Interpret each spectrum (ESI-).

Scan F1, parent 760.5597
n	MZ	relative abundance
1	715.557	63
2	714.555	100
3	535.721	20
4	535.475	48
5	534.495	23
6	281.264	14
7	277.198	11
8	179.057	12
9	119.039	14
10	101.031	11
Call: Level 3: C40H77NO9 | [M+HCOO]- | HexCer 34:1;O3 or isomer. Observed at 3.9 min. CE 20.
Peak assignments: 179.057 = C6H11O6-; 535.475 = C34H63O4-; 714.555 = C40H76NO9- loss of CH2O2

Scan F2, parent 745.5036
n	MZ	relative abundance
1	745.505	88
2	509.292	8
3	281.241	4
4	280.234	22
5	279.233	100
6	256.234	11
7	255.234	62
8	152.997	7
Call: [M-H]- of PG 16:0_18:2, C40H75O10P (rule-based lipid annotation). Observed at 3.9 min. CE 20.
Peak assignments: 152.997 = C3H6O5P-; 255.234 = C16H31O2-; 279.233 = C18H31O2-; 509.292 = C24H46O9P-; 745.505 = C40H74O10P- (precursor)

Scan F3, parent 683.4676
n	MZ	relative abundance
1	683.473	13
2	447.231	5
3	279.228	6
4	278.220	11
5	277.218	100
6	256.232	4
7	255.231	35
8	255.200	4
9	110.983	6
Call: *OCC(COP(=O)(O)OC)O* with * = 2 chains, 34:3 in total, C38H69O8P, [M-H]- (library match). Observed at 3.9 min. CE 20.
Peak assignments: 255.231 = C16H31O2-; 277.218 = C18H29O2-; 683.473 = C38H68O8P- (precursor)

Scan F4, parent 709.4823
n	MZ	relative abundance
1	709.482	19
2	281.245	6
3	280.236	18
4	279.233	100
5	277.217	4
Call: C40H71O8P, seen as [M-H]-: *OCC(COP(=O)(O)OC)O* with * = 2 chains, 36:4 in total. Sum composition; the individual chains are not resolved. Observed at 3.9 min. CE 20.
Peak assignments: 277.217 = C18H29O2-; 279.233 = C18H31O2-; 709.482 = C40H70O8P- (precursor)

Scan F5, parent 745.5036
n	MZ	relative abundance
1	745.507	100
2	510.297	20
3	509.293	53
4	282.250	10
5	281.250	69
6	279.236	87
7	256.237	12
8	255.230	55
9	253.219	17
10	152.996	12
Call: Head-group and chain ions give phosphatidylglycerol (or its isomer BMP): PG 16:0_18:2, C40H75O10P, [M-H]-. Observed at 3.9 min. CE 20.
Peak assignments: 152.996 = C3H6O5P-; 253.219 = C16H29O2-; 281.250 = C18H33O2-; 509.293 = C24H46O9P-; 745.507 = C40H74O10P- (precursor)

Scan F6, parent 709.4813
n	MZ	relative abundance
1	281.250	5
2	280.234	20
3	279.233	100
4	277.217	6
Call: *OCC(COP(=O)(O)OC)O* with * = 2 chains, 36:4 in total, C40H71O8P, [M-H]- (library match). Observed at 3.9 min. CE 20.
Peak assignments: 277.217 = C18H29O2-; 279.233 = C18H31O2-; 281.250 = C18H33O2-

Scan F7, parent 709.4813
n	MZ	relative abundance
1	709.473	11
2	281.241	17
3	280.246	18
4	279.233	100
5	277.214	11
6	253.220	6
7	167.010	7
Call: [M-H]- of C40H71O8P: CCCCCC=CCC=CCCCCCCCC(=O)OCC(COP(=O)(O)OC)OC(=O)CCCCCCCC=CCC=CCCCCC, or an isomer much like it. Observed at 3.9 min. CE 20.
Chance of each structure for C40H71O8P [M-H]-: CCCCCC=CCC=CCCCCCCCC(=O)OCC(COP(=O)(O)OC)OC(=O)CCCCCCCC=CCC=CCCCCC (0.15); CCCCC=CCC=CCCCCCCCC(=O)OCC(COP(=O)(O)OCC)OC(=O)CCCCCCCC=CCC=CCCCCC (0.05); something else (0.80)
Peak assignments: 167.010 = C4H8O5P-; 279.233 = C18H31O2-; 709.473 = C40H70O8P- (precursor)

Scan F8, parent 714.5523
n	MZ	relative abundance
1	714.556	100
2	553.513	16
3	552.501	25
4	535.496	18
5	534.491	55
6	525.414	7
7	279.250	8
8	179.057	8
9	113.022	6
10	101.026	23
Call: Ion C40H76NO9-, likely [M-H]- of C40H77NO9; structure open. Observed at 3.9 min. CE 20.
Peak assignments: 101.026 = C4H5O3-; 179.057 = C6H11O6-; 525.414 = C31H57O6- loss of C9H19NO3; 534.491 = C34H64NO3- loss of C6H12O6; 552.501 = C34H66NO4- loss of C6H10O5; 714.556 = C40H76NO9- (precursor)

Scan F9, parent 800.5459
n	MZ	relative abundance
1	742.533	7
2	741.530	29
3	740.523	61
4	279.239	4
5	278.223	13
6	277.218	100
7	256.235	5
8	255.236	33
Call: [M+HCOO]- of PC 16:0_18:3, C42H78NO8P (rule-based lipid annotation). Observed at 3.9 min. CE 20.
Peak assignments: 277.218 = C18H29O2-; 740.523 = C41H75NO8P- loss of C2H4O2

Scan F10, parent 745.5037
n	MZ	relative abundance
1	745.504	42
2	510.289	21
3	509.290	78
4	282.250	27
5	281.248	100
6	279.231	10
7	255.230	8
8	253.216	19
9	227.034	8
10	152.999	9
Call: Tentative composition C40H74O10P-. Observed at 3.9 min. CE 20.
Peak assignments: 253.216 = C16H29O2-; 279.231 = C18H31O2-; 281.248 = C18H33O2-; 509.290 = C24H46O9P-; 745.504 = C40H74O10P- (precursor)

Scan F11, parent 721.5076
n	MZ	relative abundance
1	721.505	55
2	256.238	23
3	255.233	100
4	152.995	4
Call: [M-H]- of PG 16:0_16:0, C38H75O10P; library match, given at the level the spectrum supports. The spectrum gives chain length, not branching or attachment site. Observed at 3.9 min. CE 20.
Peak assignments: 152.995 = C3H6O5P-; 255.233 = C16H31O2-; 721.505 = C38H74O10P- (precursor)

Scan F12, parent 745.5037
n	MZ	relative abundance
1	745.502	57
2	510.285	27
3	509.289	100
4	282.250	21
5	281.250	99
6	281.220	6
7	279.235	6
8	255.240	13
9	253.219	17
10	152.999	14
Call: Tentative composition C40H74O10P-. Observed at 3.9 min. CE 20.
Peak assignments: 253.219 = C16H29O2-; 279.235 = C18H31O2-; 281.250 = C18H33O2-; 509.289 = C24H46O9P-; 745.502 = C40H74O10P- (precursor)

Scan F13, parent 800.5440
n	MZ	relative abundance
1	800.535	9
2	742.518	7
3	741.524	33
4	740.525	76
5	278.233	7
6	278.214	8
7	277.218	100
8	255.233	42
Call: [M+HCOO]- of PC 16:0_18:3, C42H78NO8P (rule-based lipid annotation). Observed at 4.0 min. CE 20.
Peak assignments: 255.233 = C16H31O2-; 277.218 = C18H29O2-; 278.214 = C17H28NO2-; 278.233 = C14H32NO4-; 740.525 = C41H75NO8P- loss of C2H4O2; 800.535 = C43H79NO10P- (precursor)

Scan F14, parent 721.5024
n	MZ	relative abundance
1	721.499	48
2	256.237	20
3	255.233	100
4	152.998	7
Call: [M-H]- of PG 16:0_16:0, C38H75O10P; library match, given at the level the spectrum supports. Observed at 4.0 min. CE 20.
Peak assignments: 255.233 = C16H31O2-; 721.499 = C38H74O10P- (precursor)

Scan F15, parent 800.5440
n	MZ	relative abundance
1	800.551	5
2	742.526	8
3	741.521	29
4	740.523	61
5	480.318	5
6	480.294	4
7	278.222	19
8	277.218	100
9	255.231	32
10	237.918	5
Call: phosphatidylcholine; PC 16:0_18:3; C42H78NO8P; [M+HCOO]-. Chain lengths come from the fragments; sn-positions and double-bond positions are open. Observed at 4.0 min. CE 20.
Peak assignments: 255.231 = C16H31O2-; 277.218 = C18H29O2-; 740.523 = C41H75NO8P- loss of C2H4O2; 800.551 = C43H79NO10P- (precursor)

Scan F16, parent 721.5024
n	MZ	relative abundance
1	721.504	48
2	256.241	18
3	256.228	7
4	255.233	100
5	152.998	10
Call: [M-H]- of PG 16:0_16:0, C38H75O10P; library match, given at the level the spectrum supports. Branching and the place of the chain on the backbone are not determined. Observed at 4.0 min. CE 20.
Peak assignments: 255.233 = C16H31O2-; 721.504 = C38H74O10P- (precursor)

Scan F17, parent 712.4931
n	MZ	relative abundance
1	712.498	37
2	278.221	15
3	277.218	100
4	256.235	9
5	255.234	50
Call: [M-H]- of PE 16:0_18:3, C39H72NO8P (rule-based lipid annotation). Chain lengths come from the fragments; sn-positions and double-bond positions are open. Observed at 4.0 min. CE 20.
Peak assignments: 255.234 = C16H31O2-; 277.218 = C18H29O2-; 712.498 = C39H71NO8P- (precursor)

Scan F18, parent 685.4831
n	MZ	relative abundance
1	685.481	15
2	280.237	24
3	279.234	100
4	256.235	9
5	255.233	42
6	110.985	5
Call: Ion C38H70O8P-, likely [M-H]- of C38H71O8P; structure open. Observed at 4.0 min. CE 20.
Chance of each structure for C38H71O8P [M-H]-: CCCCCC=CCC=CCCCCCCCC(=O)OCC(COP(=O)(O)OC)OC(=O)CCCCCCCCCCCCCCC (in silico) (0.13); CCCCCCC=CCCCCCCCC(=O)OCC(COP(=O)(O)OC)OC(=O)CCCCCCCC=CCCCCCCCC (0.11); CCCCCCCC=CCCCCCCCC(=O)OCC(COP(=O)(O)OC)OC(=O)CCCCCCCC=CCCCCCCC (0.04); something else (0.72)
Peak assignments: 110.985 = CH4O4P-; 255.233 = C16H31O2-; 279.234 = C18H31O2-; 685.481 = C38H70O8P- (precursor)

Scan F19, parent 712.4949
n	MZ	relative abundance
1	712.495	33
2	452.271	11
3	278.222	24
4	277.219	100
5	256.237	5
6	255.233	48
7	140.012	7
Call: [M-H]- of PE 16:0_18:3, C39H72NO8P (rule-based lipid annotation). Observed at 4.0 min. CE 20.
Peak assignments: 140.012 = C2H7NO4P-; 255.233 = C16H31O2-; 277.219 = C18H29O2-; 712.495 = C39H71NO8P- (precursor)

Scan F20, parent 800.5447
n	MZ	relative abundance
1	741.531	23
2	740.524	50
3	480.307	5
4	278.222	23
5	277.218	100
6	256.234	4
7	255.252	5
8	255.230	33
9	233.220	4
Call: Head-group and chain ions give phosphatidylcholine: PC 16:0_18:3, C42H78NO8P, [M+HCOO]-. Observed at 4.0 min. CE 20.
Peak assignments: 277.218 = C18H29O2-; 480.307 = C23H47NO7P-; 740.524 = C41H75NO8P- loss of C2H4O2

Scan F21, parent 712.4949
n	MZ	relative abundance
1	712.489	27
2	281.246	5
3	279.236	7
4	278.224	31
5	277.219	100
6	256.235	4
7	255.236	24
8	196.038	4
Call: Head-group and chain ions give phosphatidylethanolamine: PE 16:0_18:3, C39H72NO8P, [M-H]-. Observed at 4.0 min. CE 20.
Peak assignments: 196.038 = C5H11NO5P-; 277.219 = C18H29O2-; 281.246 = C18H33O2-; 712.489 = C39H71NO8P- (precursor)

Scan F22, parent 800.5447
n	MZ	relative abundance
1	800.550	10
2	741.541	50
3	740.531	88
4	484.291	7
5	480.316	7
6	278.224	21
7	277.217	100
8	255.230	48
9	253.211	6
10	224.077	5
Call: Head-group and chain ions give phosphatidylcholine: PC 16:0_18:3, C42H78NO8P, [M+HCOO]-. Observed at 4.0 min. CE 20.
Peak assignments: 224.077 = C7H14NO7-; 277.217 = C18H29O2-; 741.541 = C42H78O8P- loss of CHNO2; 800.550 = C43H79NO10P- (precursor)

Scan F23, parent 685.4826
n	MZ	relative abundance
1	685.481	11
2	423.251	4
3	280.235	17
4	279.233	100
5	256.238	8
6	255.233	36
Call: Ion C38H70O8P-, likely [M-H]- of C38H71O8P; structure open. Observed at 4.0 min. CE 20.
Chance of each structure for C38H71O8P [M-H]-: CCCCCC=CCC=CCCCCCCCC(=O)OCC(COP(=O)(O)OC)OC(=O)CCCCCCCCCCCCCCC (in silico) (0.13); CCCCCCC=CCCCCCCCC(=O)OCC(COP(=O)(O)OC)OC(=O)CCCCCCCC=CCCCCCCCC (0.11); CCCCCCCC=CCCCCCCCC(=O)OCC(COP(=O)(O)OC)OC(=O)CCCCCCCC=CCCCCCCC (0.04); something else (0.72)
Peak assignments: 255.233 = C16H31O2-; 279.233 = C18H31O2-; 423.251 = C20H40O7P-; 685.481 = C38H70O8P- (precursor)

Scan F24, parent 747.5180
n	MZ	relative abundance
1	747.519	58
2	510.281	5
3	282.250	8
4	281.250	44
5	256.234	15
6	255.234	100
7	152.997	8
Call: Level 3: PG 16:0_18:1 | C40H77O10P | [M-H]-. Observed at 4.0 min. CE 20.
Peak assignments: 255.234 = C16H31O2-; 281.250 = C18H33O2-; 747.519 = C40H76O10P- (precursor)

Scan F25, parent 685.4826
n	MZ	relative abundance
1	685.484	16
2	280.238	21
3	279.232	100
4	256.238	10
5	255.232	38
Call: Ion C38H70O8P-, likely [M-H]- of C38H71O8P; structure open. Likely class: Glycerophospholipids. Observed at 4.0 min. CE 20.
Chance of each structure for C38H71O8P [M-H]-: CCCCCC=CCC=CCCCCCCCC(=O)OCC(COP(=O)(O)OC)OC(=O)CCCCCCCCCCCCCCC (in silico) (0.13); CCCCCCC=CCCCCCCCC(=O)OCC(COP(=O)(O)OC)OC(=O)CCCCCCCC=CCCCCCCCC (0.11); CCCCCCCC=CCCCCCCCC(=O)OCC(COP(=O)(O)OC)OC(=O)CCCCCCCC=CCCCCCCC (0.04); something else (0.72)
Peak assignments: 255.232 = C16H31O2-; 279.232 = C18H31O2-; 685.484 = C38H70O8P- (precursor)

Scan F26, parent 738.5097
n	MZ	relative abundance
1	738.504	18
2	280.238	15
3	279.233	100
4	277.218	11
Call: phosphatidylethanolamine; PE 18:2_18:2; C41H74NO8P; [M-H]-. Observed at 4.0 min. CE 20.
Peak assignments: 277.218 = C18H29O2-; 279.233 = C18H31O2-; 738.504 = C41H73NO8P- (precursor)

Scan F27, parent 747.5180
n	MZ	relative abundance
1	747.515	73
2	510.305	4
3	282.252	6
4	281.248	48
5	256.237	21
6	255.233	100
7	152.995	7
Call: [M-H]- of PG 16:0_18:1, C40H77O10P (rule-based lipid annotation). Observed at 4.0 min. CE 20.
Peak assignments: 152.995 = C3H6O5P-; 255.233 = C16H31O2-; 281.248 = C18H33O2-; 747.515 = C40H76O10P- (precursor)

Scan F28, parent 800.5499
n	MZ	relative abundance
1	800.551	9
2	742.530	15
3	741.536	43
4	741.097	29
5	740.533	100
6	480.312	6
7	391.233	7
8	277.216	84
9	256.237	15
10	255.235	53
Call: Head-group and chain ions give phosphatidylcholine: PC 16:0_18:3, C42H78NO8P, [M+HCOO]-. Observed at 4.1 min. CE 20.
Peak assignments: 255.235 = C16H31O2-; 277.216 = C18H29O2-; 480.312 = C23H47NO7P-; 800.551 = C43H79NO10P- (precursor)

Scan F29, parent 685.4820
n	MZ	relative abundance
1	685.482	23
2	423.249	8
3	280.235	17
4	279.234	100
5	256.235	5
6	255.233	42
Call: Ion C38H70O8P-, likely [M-H]- of C38H71O8P; structure open. Observed at 4.1 min. CE 20.
Chance of each structure for C38H71O8P [M-H]-: CCCCCC=CCC=CCCCCCCCC(=O)OCC(COP(=O)(O)OC)OC(=O)CCCCCCCCCCCCCCC (in silico) (0.13); CCCCCCC=CCCCCCCCC(=O)OCC(COP(=O)(O)OC)OC(=O)CCCCCCCC=CCCCCCCCC (0.11); CCCCCCCC=CCCCCCCCC(=O)OCC(COP(=O)(O)OC)OC(=O)CCCCCCCC=CCCCCCCC (0.04); something else (0.72)
Peak assignments: 255.233 = C16H31O2-; 279.234 = C18H31O2-; 423.249 = C20H40O7P-; 685.482 = C38H70O8P- (precursor)

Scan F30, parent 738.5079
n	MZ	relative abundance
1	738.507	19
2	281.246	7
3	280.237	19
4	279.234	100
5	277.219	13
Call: Ion C41H73NO8P-, likely [M-H]- of C41H74NO8P; structure open. Observed at 4.1 min. CE 20.
Peak assignments: 277.219 = C18H29O2-; 279.234 = C18H31O2-; 281.246 = C18H33O2-; 738.507 = C41H73NO8P- (precursor)

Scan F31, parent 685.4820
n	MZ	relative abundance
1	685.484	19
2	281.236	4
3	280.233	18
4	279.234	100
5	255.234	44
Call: Ion C38H70O8P-, likely [M-H]- of C38H71O8P; structure open. Observed at 4.1 min. CE 20.
Chance of each structure for C38H71O8P [M-H]-: CCCCCC=CCC=CCCCCCCCC(=O)OCC(COP(=O)(O)OC)OC(=O)CCCCCCCCCCCCCCC (in silico) (0.13); CCCCCCC=CCCCCCCCC(=O)OCC(COP(=O)(O)OC)OC(=O)CCCCCCCC=CCCCCCCCC (0.11); CCCCCCCC=CCCCCCCCC(=O)OCC(COP(=O)(O)OC)OC(=O)CCCCCCCC=CCCCCCCC (0.04); something else (0.72)
Peak assignments: 255.234 = C16H31O2-; 279.234 = C18H31O2-; 685.484 = C38H70O8P- (precursor)

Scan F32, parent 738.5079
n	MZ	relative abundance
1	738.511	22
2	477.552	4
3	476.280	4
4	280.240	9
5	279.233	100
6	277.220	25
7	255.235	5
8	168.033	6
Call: Level 3: PE 18:2_18:2 | C41H74NO8P | [M-H]-. Double-bond positions are not determined. Observed at 4.1 min. CE 20.
Peak assignments: 255.235 = C16H31O2-; 277.220 = C18H29O2-; 279.233 = C18H31O2-; 476.280 = C23H43NO7P-; 738.511 = C41H73NO8P- (precursor)

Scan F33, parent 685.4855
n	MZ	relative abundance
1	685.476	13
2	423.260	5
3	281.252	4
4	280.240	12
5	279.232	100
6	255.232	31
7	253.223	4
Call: Ion C38H70O8P-, likely [M-H]- of C38H71O8P; structure open. Likely class: Glycerophospholipids. Observed at 4.1 min. CE 20.
Chance of each structure for C38H71O8P [M-H]-: CCCCCC=CCC=CCCCCCCCC(=O)OCC(COP(=O)(O)OC)OC(=O)CCCCCCCCCCCCCCC (in silico) (0.13); CCCCCCC=CCCCCCCCC(=O)OCC(COP(=O)(O)OC)OC(=O)CCCCCCCC=CCCCCCCCC (0.11); CCCCCCCC=CCCCCCCCC(=O)OCC(COP(=O)(O)OC)OC(=O)CCCCCCCC=CCCCCCCC (0.04); something else (0.72)
Peak assignments: 255.232 = C16H31O2-; 279.232 = C18H31O2-; 685.476 = C38H70O8P- (precursor)

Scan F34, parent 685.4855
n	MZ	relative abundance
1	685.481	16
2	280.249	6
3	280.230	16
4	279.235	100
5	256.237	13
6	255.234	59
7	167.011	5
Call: Ion C38H70O8P-, likely [M-H]- of C38H71O8P; structure open. Observed at 4.1 min. CE 20.
Chance of each structure for C38H71O8P [M-H]-: CCCCCC=CCC=CCCCCCCCC(=O)OCC(COP(=O)(O)OC)OC(=O)CCCCCCCCCCCCCCC (in silico) (0.13); CCCCCCC=CCCCCCCCC(=O)OCC(COP(=O)(O)OC)OC(=O)CCCCCCCC=CCCCCCCCC (0.11); CCCCCCCC=CCCCCCCCC(=O)OCC(COP(=O)(O)OC)OC(=O)CCCCCCCC=CCCCCCCC (0.04); something else (0.72)
Peak assignments: 167.011 = C4H8O5P-; 255.234 = C16H31O2-; 279.235 = C18H31O2-; 685.481 = C38H70O8P- (precursor)

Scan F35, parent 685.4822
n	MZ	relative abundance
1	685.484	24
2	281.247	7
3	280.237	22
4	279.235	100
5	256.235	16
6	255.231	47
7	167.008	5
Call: Ion C38H70O8P-, likely [M-H]- of C38H71O8P; structure open. Observed at 4.1 min. CE 20.
Chance of each structure for C38H71O8P [M-H]-: CCCCCC=CCC=CCCCCCCCC(=O)OCC(COP(=O)(O)OC)OC(=O)CCCCCCCCCCCCCCC (in silico) (0.13); CCCCCCC=CCCCCCCCC(=O)OCC(COP(=O)(O)OC)OC(=O)CCCCCCCC=CCCCCCCCC (0.11); CCCCCCCC=CCCCCCCCC(=O)OCC(COP(=O)(O)OC)OC(=O)CCCCCCCC=CCCCCCCC (0.04); something else (0.72)
Peak assignments: 255.231 = C16H31O2-; 279.235 = C18H31O2-; 281.247 = C18H33O2-; 685.484 = C38H70O8P- (precursor)

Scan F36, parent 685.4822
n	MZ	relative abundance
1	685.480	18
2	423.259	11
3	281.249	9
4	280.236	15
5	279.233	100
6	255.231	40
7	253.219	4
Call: Ion C38H70O8P-, likely [M-H]- of C38H71O8P; structure open. Observed at 4.1 min. CE 20.
Chance of each structure for C38H71O8P [M-H]-: CCCCCC=CCC=CCCCCCCCC(=O)OCC(COP(=O)(O)OC)OC(=O)CCCCCCCCCCCCCCC (in silico) (0.13); CCCCCCC=CCCCCCCCC(=O)OCC(COP(=O)(O)OC)OC(=O)CCCCCCCC=CCCCCCCCC (0.11); CCCCCCCC=CCCCCCCCC(=O)OCC(COP(=O)(O)OC)OC(=O)CCCCCCCC=CCCCCCCC (0.04); something else (0.72)
Peak assignments: 253.219 = C16H29O2-; 255.231 = C16H31O2-; 279.233 = C18H31O2-; 281.249 = C18H33O2-; 685.480 = C38H70O8P- (precursor)

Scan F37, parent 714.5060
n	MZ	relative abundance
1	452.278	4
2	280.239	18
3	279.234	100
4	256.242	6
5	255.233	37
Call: [M-H]- of PE 16:0_18:2, C39H74NO8P (rule-based lipid annotation). Double-bond positions are not determined. Observed at 4.2 min. CE 20.
Peak assignments: 255.233 = C16H31O2-; 279.234 = C18H31O2-; 452.278 = C21H43NO7P-

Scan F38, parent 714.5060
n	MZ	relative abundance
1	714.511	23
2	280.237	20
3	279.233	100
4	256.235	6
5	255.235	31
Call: phosphatidylethanolamine; PE 16:0_18:2; C39H74NO8P; [M-H]-. Observed at 4.2 min. CE 20.
Peak assignments: 255.235 = C16H31O2-; 279.233 = C18H31O2-; 714.511 = C39H73NO8P- (precursor)

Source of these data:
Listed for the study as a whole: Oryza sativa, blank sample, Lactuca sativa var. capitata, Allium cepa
Acquired on: Waters Xevo G2 Q-Tof
Sample: growth med: soil (promix and vermiculite); cultivar: Wizard; organism: Lactuca sativa var. capitata; tissue: leaf, stem
Data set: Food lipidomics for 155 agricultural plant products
